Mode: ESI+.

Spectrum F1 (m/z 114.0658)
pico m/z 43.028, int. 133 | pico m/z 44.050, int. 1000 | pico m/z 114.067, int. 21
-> Composition C4H8N3O+; not identified further. Possibly formed in the source. Confidence 1.00. RT = 169 s.
Annotated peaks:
- 44.050 = C2H6N+ (loss of C2H2N2O)
- 114.067 = C4H8N3O+ (precursor)

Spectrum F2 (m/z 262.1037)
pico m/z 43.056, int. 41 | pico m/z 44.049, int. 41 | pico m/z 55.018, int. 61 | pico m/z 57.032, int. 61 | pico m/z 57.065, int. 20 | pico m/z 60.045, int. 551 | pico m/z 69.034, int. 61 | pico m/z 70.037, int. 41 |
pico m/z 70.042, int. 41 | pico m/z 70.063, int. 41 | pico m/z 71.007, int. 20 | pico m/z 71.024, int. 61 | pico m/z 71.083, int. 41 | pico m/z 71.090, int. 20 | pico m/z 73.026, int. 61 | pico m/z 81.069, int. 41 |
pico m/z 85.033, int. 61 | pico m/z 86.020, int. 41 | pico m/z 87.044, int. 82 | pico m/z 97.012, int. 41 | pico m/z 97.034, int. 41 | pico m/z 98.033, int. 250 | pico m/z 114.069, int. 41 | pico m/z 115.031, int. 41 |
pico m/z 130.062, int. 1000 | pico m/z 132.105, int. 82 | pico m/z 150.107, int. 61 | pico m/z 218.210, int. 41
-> Ion C9H16N3O6+, likely [M+H]+ of C9H15N3O6; structure open. Confidence 0.90. RT = 169 s.
Annotated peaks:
- 44.049 = C2H6N+
- 55.018 = C3H3O+
- 57.032 = C3H5O+
- 60.045 = C2H6NO+
- 69.034 = C4H5O+ (loss of C5H11N3O5)
- 71.024 = C2H3N2O+ (loss of C7H13NO5)
- 81.069 = C6H9+ (loss of C3H7N3O6)
- 87.044 = C4H7O2+ (loss of C5H9N3O4)
- 97.012 = CH5O5+ (loss of C8H11N3O)

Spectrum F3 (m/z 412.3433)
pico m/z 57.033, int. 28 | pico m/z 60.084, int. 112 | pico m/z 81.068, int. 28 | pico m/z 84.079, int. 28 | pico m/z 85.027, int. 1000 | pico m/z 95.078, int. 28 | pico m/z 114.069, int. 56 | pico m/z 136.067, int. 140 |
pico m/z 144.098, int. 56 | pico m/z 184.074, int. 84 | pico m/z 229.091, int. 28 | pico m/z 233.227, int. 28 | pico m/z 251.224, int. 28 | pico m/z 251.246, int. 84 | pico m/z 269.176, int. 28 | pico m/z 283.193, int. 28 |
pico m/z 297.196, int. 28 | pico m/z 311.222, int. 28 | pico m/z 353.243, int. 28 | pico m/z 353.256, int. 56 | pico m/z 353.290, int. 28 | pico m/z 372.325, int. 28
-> Composition C24H46NO4+; not identified further. Likely class: Fatty Acyls. Confidence 1.00. RT = 169 s.
Annotated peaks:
- 85.027 = C4H5O2+

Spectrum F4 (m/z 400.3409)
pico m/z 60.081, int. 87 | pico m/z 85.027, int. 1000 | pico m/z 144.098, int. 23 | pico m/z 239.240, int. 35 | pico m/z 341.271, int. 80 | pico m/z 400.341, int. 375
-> Composition C23H46NO4+; not identified further. Likely class: Fatty Acyls. Confidence 1.00. RT = 170 s.
Annotated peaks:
- 60.081 = C3H10N+
- 85.027 = C4H5O2+
- 341.271 = C20H37O4+ (loss of C3H9N)
- 400.341 = C23H46NO4+ (precursor)

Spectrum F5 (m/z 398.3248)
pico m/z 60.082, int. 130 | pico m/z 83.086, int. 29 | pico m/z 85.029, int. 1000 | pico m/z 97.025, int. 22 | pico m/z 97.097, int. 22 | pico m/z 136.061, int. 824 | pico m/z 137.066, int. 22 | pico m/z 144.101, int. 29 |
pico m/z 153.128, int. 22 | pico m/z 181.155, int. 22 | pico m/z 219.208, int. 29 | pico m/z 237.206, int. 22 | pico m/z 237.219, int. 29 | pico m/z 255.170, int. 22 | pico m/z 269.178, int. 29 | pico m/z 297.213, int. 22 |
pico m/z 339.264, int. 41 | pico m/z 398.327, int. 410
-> Composition C23H44NO4+; not identified further. Likely class: Fatty Acyls. Confidence 1.00. RT = 171 s.
Annotated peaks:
- 60.082 = C3H10N+
- 85.029 = C4H5O2+
- 136.061 = C4H10NO4+
- 398.327 = C23H44NO4+ (precursor)

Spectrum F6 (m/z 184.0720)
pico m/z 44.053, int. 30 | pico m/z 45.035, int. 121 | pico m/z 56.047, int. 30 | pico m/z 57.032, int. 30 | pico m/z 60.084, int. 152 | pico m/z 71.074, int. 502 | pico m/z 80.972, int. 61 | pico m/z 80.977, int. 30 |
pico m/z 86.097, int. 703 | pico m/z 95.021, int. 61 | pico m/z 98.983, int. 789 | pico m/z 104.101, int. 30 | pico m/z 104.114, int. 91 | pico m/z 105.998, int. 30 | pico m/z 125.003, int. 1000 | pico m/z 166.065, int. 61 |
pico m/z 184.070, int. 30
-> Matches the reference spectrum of Phosphocholine. Formula C5H14NO4P, ion [M+H]+, structure C[N+](C)(C)CCOP(=O)([O-])O. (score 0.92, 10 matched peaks). RT = 172 s.
Annotated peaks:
- 80.972 = H2O3P+ (loss of C5H13NO)
- 86.097 = C5H12N+ (loss of H3PO4)
- 98.983 = H4O4P+ (loss of C5H11N)

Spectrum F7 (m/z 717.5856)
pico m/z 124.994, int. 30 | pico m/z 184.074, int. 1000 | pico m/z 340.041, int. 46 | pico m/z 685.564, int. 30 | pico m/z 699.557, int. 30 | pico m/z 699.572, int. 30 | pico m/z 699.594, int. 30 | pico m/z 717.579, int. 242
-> SM 35:1;O2, C40H81N2O6P, [M+H]+; sphingomyelin by its class-specific fragments. Only the total of carbons and double bonds is known. RT = 175 s

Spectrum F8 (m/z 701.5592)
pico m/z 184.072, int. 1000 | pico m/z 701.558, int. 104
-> [M+H]+ of SM 34:2;O2, C39H77N2O6P. Confidence 0.99. RT = 176 s.
Annotated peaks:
- 184.072 = C5H15NO4P+
- 701.558 = C39H78N2O6P+ (precursor)

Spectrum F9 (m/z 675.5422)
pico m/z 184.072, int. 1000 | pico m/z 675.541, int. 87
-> [M+H]+ of SM 32:1;O2, C37H75N2O6P. Confidence 0.93. RT = 177 s.
Annotated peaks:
- 184.072 = C5H15NO4P+
- 675.541 = C37H76N2O6P+ (precursor)

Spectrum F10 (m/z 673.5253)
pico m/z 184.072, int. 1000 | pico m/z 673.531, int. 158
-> Lipid: SM 32:2;O2 (C37H73N2O6P, [M+H]+). Sum composition; the individual chains are not resolved. RT = 178 s.
Annotated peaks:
- 184.072 = C5H15NO4P+
- 673.531 = C37H74N2O6P+ (precursor)

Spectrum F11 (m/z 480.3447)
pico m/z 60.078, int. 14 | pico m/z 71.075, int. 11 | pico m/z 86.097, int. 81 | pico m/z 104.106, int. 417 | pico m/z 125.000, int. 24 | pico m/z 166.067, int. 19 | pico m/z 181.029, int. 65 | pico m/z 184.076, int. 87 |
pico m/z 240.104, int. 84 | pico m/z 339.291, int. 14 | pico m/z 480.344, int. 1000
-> Composition C24H51NO6P+; not identified further. Likely class: Glycerophospholipids. Confidence 1.00. RT = 181 s.
Annotated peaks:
- 86.097 = C5H12N+
- 104.106 = C5H14NO+
- 125.000 = C2H6O4P+
- 480.344 = C24H51NO6P+ (precursor)

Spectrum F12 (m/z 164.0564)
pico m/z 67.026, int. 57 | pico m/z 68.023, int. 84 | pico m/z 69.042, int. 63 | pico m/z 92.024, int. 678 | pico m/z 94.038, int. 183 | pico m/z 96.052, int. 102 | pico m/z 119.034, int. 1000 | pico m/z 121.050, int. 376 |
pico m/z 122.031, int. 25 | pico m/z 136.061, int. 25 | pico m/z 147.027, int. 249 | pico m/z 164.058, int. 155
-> C6H5N5O, [M+H]+: Pterin or an isomer (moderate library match). N=c1nc(O)c2nccnc2[nH]1. Belongs to Organoheterocyclic compounds / Pteridines and derivatives. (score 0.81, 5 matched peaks). RT = 182 s.
Annotated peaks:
- 92.024 = C4H2N3+ (loss of C2H4N2O)
- 119.034 = C5H3N4+ (loss of CH3NO)
- 164.058 = C6H6N5O+ (precursor)

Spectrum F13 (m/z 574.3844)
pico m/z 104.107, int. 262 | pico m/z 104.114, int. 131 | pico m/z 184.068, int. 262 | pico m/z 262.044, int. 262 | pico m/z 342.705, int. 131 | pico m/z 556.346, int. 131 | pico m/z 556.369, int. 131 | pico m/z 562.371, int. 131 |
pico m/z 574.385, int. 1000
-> Composition C28H58NNaO7P+; not identified further. Likely class: Glycerophospholipids. This ion alone may not settle the call. Confidence 0.98. RT = 182 s.
Annotated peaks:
- 104.107 = C5H14NO+
- 262.044 = C7H14NNaO6P+
- 556.369 = C28H56NNaO6P+ (loss of H2O)
- 574.385 = C28H58NNaO7P+ (precursor)

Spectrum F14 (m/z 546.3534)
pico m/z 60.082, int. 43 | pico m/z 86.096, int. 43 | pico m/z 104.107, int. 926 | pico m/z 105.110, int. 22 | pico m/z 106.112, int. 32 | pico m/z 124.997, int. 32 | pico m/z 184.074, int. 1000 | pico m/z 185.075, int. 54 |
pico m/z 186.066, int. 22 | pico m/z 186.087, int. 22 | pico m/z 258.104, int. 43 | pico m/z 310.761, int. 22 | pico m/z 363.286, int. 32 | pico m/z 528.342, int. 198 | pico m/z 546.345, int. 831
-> Fragments are those of a lysophosphatidylcholine. Mass fits LPC 20:3, C28H52NO7P, as [M+H]+. RT = 184 s.
Annotated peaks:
- 60.082 = C3H10N+
- 86.096 = C5H12N+
- 104.107 = C5H14NO+
- 528.342 = C28H51NO6P+ (loss of H2O)

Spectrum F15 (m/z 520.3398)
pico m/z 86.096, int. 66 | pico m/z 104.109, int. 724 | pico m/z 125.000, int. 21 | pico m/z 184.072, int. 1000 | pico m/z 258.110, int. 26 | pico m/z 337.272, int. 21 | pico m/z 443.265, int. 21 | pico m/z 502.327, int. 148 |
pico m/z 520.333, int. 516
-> C26H50NO7P, seen as [M+H]+: LPC 18:2. Double-bond position and branching are not determined. Class: lysophosphatidylcholine. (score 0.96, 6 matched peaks). RT = 188 s.
Annotated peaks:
- 86.096 = C5H12N+
- 184.072 = C5H15NO4P+
- 337.272 = C21H37O3+ (loss of C5H14NO4P)
- 502.327 = C26H49NO6P+ (loss of H2O)
- 520.333 = C26H51NO7P+ (precursor)

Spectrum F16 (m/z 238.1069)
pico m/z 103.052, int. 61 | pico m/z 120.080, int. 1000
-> Ion C12H16NO4+, likely [M+H]+ of C12H15NO4; structure open. Confidence 0.99. RT = 190 s.
Annotated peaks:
- 120.080 = C8H10N+ (loss of C4H6O4)
Ranked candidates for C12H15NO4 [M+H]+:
- N-lactoyl-phenylalanine, CC(O)C(=O)NC(Cc1ccccc1)C(=O)O 6%
- 2-[(2S)-2-amino-3-phenylpropanoyl]oxypropanoic acid, CC(OC(=O)C(N)Cc1ccccc1)C(=O)O 4%
- none of these 90%

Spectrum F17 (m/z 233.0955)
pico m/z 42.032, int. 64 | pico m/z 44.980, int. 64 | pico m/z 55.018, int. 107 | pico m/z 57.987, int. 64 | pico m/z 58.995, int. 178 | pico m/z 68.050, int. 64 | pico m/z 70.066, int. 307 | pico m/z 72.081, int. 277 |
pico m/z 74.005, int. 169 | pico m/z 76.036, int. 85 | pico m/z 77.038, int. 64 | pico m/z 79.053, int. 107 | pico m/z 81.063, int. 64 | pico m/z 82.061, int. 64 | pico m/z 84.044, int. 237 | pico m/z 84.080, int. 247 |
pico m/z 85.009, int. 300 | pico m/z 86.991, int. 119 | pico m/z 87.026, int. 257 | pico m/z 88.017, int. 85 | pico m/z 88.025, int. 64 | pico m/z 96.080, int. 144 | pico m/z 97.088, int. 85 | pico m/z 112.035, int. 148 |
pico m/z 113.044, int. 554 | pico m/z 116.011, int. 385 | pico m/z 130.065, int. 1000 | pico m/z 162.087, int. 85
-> Ion C9H17N2O3S+, likely [M+H]+ of C9H16N2O3S; structure open. Likely class: Carboxylic acids and derivatives. Confidence 0.91. RT = 191 s.
Annotated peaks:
- 42.032 = C2H4N+ (loss of C7H13NO3S)
- 44.980 = CHS+ (loss of C8H16N2O3)
- 55.018 = C3H3O+ (loss of C6H14N2O2S)
- 58.995 = C2H3S+ (loss of C7H14N2O3)
- 68.050 = C4H6N+ (loss of C5H11NO3S)
- 70.066 = C4H8N+ (loss of C5H9NO3S)
- 72.081 = C4H10N+ (loss of C5H7NO3S)
- 74.005 = C2H4NS+ (loss of C7H13NO3)
- 77.038 = C6H5+ (loss of C3H12N2O3S)
- 79.053 = C6H7+ (loss of C3H10N2O3S)
- 84.044 = C4H6NO+ (loss of C5H11NO2S)
- 84.080 = C5H10N+ (loss of C4H7NO3S)
- 85.009 = C4H5S+ (loss of C5H12N2O3)
- 87.026 = C4H7S+ (loss of C5H10N2O3)
- 96.080 = C6H10N+ (loss of C3H7NO3S)
- 130.065 = C9H8N+ (loss of H9NO3S)
Ranked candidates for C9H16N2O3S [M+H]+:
- CCCC1NC(C(=O)NCC(=O)O)CS1 (in silico) 11%
- CC(C)C1NC(C(=O)NCC(=O)O)CS1 (in silico) 4%
- none of these 85%

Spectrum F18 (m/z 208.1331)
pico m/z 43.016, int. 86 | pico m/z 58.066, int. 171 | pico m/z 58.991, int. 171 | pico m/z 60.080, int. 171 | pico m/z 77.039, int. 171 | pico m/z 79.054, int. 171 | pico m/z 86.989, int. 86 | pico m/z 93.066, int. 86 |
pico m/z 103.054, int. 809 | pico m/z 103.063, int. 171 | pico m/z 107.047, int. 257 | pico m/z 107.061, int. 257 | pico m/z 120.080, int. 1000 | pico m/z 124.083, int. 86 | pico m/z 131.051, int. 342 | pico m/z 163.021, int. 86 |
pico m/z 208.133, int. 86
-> Composition C12H18NO2+; not identified further. Confidence 1.00. RT = 192 s.
Annotated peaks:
- 58.066 = C3H8N+ (loss of C9H10O2)
- 60.080 = C3H10N+ (loss of C9H8O2)
- 77.039 = C6H5+ (loss of C6H13NO2)
- 79.054 = C6H7+ (loss of C6H11NO2)
- 103.054 = C8H7+ (loss of C4H11NO2)
- 120.080 = C8H10N+ (loss of C4H8O2)
- 208.133 = C12H18NO2+ (precursor)

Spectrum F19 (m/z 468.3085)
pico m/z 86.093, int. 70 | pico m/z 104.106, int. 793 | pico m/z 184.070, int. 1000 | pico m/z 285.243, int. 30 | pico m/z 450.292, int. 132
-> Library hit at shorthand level: LPC 14:0 | C22H47NO7P | [M]+. The spectrum gives chain length, not branching or attachment site. RT = 193 s.
Annotated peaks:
- 104.106 = C5H14NO+
- 285.243 = C17H33O3+ (loss of C5H14NO4P)

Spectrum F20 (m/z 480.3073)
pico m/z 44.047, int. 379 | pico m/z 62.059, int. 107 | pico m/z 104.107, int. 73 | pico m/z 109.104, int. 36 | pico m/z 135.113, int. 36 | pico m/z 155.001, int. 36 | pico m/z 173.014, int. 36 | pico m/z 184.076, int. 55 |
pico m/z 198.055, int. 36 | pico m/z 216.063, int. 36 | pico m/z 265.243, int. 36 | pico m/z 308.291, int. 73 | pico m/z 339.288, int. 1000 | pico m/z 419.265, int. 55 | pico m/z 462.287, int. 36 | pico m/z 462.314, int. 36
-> Composition C23H47NO7P+; not identified further. Likely class: Glycerophospholipids. Confidence 0.99. RT = 194 s.
Annotated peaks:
- 62.059 = C2H8NO+
- 104.107 = C5H14NO+
- 184.076 = C12H10NO+
- 308.291 = C20H38NO+ (loss of C3H9O6P)
- 339.288 = C21H39O3+ (loss of C2H8NO4P)

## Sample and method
Species: Homo sapiens
MS platform: ABI Sciex 6600 TripleTOF
Sample metadata: strain: PLC/PRF/5 (PLC) hepatocellular carcinoma cell line; material: Cultured cells; genotype: wild type; chromatography: HILIC; ACQUITY UPLC BEH Amide (100 x 2.1mm,1.7um)
Dataset: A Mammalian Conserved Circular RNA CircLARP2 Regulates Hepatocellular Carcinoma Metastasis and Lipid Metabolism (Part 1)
